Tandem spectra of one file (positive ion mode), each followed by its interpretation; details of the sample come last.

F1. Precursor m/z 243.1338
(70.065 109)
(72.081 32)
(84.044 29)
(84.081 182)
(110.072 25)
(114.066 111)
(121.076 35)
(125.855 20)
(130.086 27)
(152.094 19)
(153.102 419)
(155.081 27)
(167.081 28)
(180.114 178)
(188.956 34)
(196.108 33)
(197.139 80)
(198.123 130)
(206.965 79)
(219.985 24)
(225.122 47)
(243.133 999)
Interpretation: Composition C11H19N2O4+; not identified further. Likely class: Carboxylic acids and derivatives. Elutes at 19 s.
Fragment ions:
  70.065: C4H8N+
  72.081: C4H10N+
  84.044: C4H6NO+
  84.081: C5H10N+
  121.076: C7H9N2+
  130.086: C6H12NO2+
  153.102: C8H13N2O+
  155.081: C7H11N2O2+
  167.081: C8H11N2O2+
  243.133: precursor

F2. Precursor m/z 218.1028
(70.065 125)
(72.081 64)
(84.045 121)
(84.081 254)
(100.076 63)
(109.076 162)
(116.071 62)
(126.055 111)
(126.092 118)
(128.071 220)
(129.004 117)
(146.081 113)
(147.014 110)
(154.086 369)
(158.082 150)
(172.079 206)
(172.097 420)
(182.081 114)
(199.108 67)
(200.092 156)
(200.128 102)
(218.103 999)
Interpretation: C9H16NO5+; most likely C9H15NO5 as [M+H]+. No structure assigned. Likely class: Carboxylic acids and derivatives. Elutes at 19 s.
Fragment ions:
  70.065: C4H8N+
  72.081: C4H10N+
  84.045: C4H6NO+
  84.081: C5H10N+
  100.076: C5H10NO+
  116.071: C5H10NO2+
  126.055: C6H8NO2+
  126.092: C7H12NO+
  128.071: C6H10NO2+
  146.081: C6H12NO3+
  154.086: C8H12NO2+
  158.082: C7H12NO3+
  172.097: C8H14NO3+
  182.081: C9H12NO3+
  200.092: C9H14NO4+
  218.103: precursor

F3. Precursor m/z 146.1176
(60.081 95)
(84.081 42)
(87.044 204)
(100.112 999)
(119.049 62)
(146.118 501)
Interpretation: Composition C7H16NO2+; not identified further. Likely class: Carboxylic acids and derivatives. Elutes at 20 s.
Fragment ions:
  60.081: C3H10N+
  84.081: C5H10N+
  87.044: C4H7O2+
  100.112: C6H14N+
  146.118: precursor

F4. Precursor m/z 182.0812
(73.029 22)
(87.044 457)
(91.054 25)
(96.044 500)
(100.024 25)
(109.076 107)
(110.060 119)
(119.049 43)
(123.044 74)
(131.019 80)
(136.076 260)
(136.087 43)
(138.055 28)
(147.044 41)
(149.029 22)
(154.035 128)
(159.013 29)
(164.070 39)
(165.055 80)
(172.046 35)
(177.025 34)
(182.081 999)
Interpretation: Composition C9H12NO3+; not identified further. Elutes at 21 s.
Fragment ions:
  73.029: C3H5O2+
  87.044: C4H7O2+
  91.054: C7H7+
  96.044: C5H6NO+
  110.060: C6H8NO+
  119.049: C8H7O+
  123.044: C7H7O2+
  136.076: C8H10NO+
  138.055: C7H8NO2+
  147.044: C9H7O2+
  164.070: C9H10NO2+
  165.055: C9H9O3+
  182.081: precursor

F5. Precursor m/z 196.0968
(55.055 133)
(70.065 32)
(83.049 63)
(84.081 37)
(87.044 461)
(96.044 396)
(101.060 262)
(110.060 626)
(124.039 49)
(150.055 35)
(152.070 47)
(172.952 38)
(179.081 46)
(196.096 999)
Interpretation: Composition C10H14NO3+; not identified further. Elutes at 22 s.
Fragment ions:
  55.055: C4H7+
  70.065: C4H8N+
  83.049: C5H7O+
  84.081: C5H10N+
  87.044: C4H7O2+
  96.044: C5H6NO+
  101.060: C5H9O2+
  110.060: C6H8NO+
  124.039: C6H6NO2+
  150.055: C8H8NO2+
  152.070: C8H10NO2+
  196.096: precursor

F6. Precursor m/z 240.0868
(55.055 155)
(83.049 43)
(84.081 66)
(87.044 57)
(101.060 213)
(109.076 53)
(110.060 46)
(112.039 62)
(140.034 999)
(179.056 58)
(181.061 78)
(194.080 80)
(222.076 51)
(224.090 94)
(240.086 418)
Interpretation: C11H14NO5+; most likely C11H13NO5 as [M+H]+. No structure assigned. Likely class: Pyridines and derivatives. Elutes at 23 s.
Fragment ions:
  55.055: C4H7+
  83.049: C5H7O+
  84.081: C5H10N+
  87.044: C4H7O2+
  101.060: C5H9O2+
  110.060: C6H8NO+
  112.039: C5H6NO2+
  140.034: C6H6NO3+
  222.076: C11H12NO4+
  240.086: precursor

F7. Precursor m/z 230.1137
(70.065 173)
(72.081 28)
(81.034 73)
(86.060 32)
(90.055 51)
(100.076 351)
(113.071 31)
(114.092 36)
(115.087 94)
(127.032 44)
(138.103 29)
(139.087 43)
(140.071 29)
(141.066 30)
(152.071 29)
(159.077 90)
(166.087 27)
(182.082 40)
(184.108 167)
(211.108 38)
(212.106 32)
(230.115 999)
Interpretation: Composition C9H16N3O4+; not identified further. Elutes at 23 s.
Fragment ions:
  70.065: C4H8N+
  72.081: C4H10N+
  81.034: C5H5O+
  86.060: C4H8NO+
  90.055: C3H8NO2+
  100.076: C5H10NO+
  113.071: C5H9N2O+
  114.092: C6H12NO+
  115.087: C5H11N2O+
  138.103: C7H12N3+
  139.087: C7H11N2O+
  140.071: C7H10NO2+
  141.066: C6H9N2O2+
  152.071: C8H10NO2+
  159.077: C6H11N2O3+
  184.108: C8H14N3O2+
  230.115: precursor

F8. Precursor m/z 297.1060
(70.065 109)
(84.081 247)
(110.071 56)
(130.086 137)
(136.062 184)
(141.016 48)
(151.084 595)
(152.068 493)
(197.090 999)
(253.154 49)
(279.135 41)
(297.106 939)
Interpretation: C11H18N2NaO6+; most likely C11H18N2O6 as [M+Na]+. No structure assigned. Likely class: Carboxylic acids and derivatives. Elutes at 23 s.
Fragment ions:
  70.065: C4H8N+
  84.081: C5H10N+
  130.086: C6H12NO2+
  141.016: C4H6NaO4+
  151.084: C6H12N2NaO+
  152.068: C6H11NNaO2+
  197.090: C7H14N2NaO3+
  297.106: precursor

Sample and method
Species: Mus musculus
Acquired on: Q Exactive
Study design: Male C57BL/6N mice were immunized with heat-killed Mycobacterium vaccae or vehicle, then kept under normal light:dark cycles or chronic disruption of rhythms, with some exposed to social defeat. Fecal metabolomes were profiled by LC-MS/MS on days -1, 48 and 62 to test effects of immunization and rhythm disruption.
Latitude and longitude as deposited: 40.10 N, 107.25 W
Setting: normal light:dark cycle
Material: feces
Time: day 62
Treatment: heat-killed Mycobacterium vaccae immunization (vs vehicle)
Strain: C57BL/6N
Social defeat: SHC
Method: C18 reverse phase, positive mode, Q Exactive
Title: ONR Primary - Stool
